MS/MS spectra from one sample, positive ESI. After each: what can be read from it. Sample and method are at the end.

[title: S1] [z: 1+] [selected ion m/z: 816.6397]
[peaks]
83.086|5 <C6H11+>
85.102|17 <C6H13+>
87.045|11 <C4H7O2+>
89.060|100 <C4H9O2+>
97.102|8 <C7H13+>
111.117|4 <C8H15+>
117.091|10 <C6H13O2+>
131.070|4
133.086|51 <C6H13O3+>
177.112|18 <C8H17O4+>
221.138|3
341.341|4
799.615|3
816.642|5 <C42H90NO13+ precursor>
$$$$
Likely formula C42H86O13 ([M+NH4]+, ion C42H90NO13+). Class: Organooxygen compounds. Retention 8.2 min.
Structure candidates for C42H86O13 [M+NH4]+, most likely first: CCCCCCCCCCCCCCCCCCOCCOCCOCCOCCOCCOCCOCCOCCOCCOCCOCCOCCO, p=30% | other, p=70%

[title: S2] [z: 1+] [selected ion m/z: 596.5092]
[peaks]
83.086|5 <C6H11+>
85.102|18 <C6H13+>
87.045|4
89.060|100
97.102|7 <C7H13+>
111.117|5 <C8H15+>
117.091|5 <C6H13O2+>
133.086|55
177.112|18
221.138|3
327.201|8 <C14H31O8+>
341.341|5
385.367|3
579.483|14 <C32H67O8+ loss of NH3>
$$$$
Likely formula C32H66O8 ([M+NH4]+, ion C32H70NO8+). Class: Organooxygen compounds. Retention 8.3 min.
Structure candidates for C32H66O8 [M+NH4]+, most likely first: CCCCCCCCCCCCCCCCCCOCCOCCOCCOCCOCCOCCOCCO, p=51% | other, p=49%

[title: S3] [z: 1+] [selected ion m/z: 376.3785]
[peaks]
85.102|15 <C6H13+>
89.060|74
97.102|4 <C7H13+>
107.071|100 <C4H11O3+>
359.352|14 <C22H47O3+ loss of NH3>
$$$$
Likely formula C22H46O3 ([M+NH4]+, ion C22H50NO3+). Retention 8.5 min.
Structure candidates for C22H46O3 [M+NH4]+, most likely first: 2-(2-octadecoxyethoxy)ethanol, CCCCCCCCCCCCCCCCCCOCCOCCO, p=42% | 2-[2-(16-methylheptadecoxy)ethoxy]ethanol, CC(C)CCCCCCCCCCCCCCCOCCOCCO, p=16% | other, p=42%

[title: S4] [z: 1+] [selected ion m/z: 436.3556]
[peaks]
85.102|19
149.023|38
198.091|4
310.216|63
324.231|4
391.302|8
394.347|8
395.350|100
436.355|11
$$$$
No annotation. Retention 8.8 min.

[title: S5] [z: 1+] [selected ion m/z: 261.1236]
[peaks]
84.960|3
86.061|30
114.055|11 <C5H8NO2+>
120.081|100 <C8H10N+>
136.076|7
170.069|7
233.129|6 <C13H17N2O2+ loss of CO>
237.909|14
261.124|91 <C14H17N2O3+ precursor>
$$$$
Level 3: C14H16N2O3 | [M+H]+ | cyclo(Phe-4-Hyp) or isomer | O=C1NC(Cc2ccccc2)C(=O)N2CC(O)CC12 Alternative with the same formula: cyclo(-L-Phe-D-6-Hyp) (O=C1C(Cc2ccccc2)NC(=O)C2(O)CCCN12). Class: Carboxylic acids and derivatives. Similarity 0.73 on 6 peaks. Retention 10.7 min.

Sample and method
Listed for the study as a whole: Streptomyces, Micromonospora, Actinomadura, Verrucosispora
Mass spectrometer: Q Exactive
Material: bacterial culture crude extract
Medium: medium A1
Strain: PTE-030
Method: Q Exactive, C18, positive mode
Time: 7 days
Extract: ethyl acetate
Data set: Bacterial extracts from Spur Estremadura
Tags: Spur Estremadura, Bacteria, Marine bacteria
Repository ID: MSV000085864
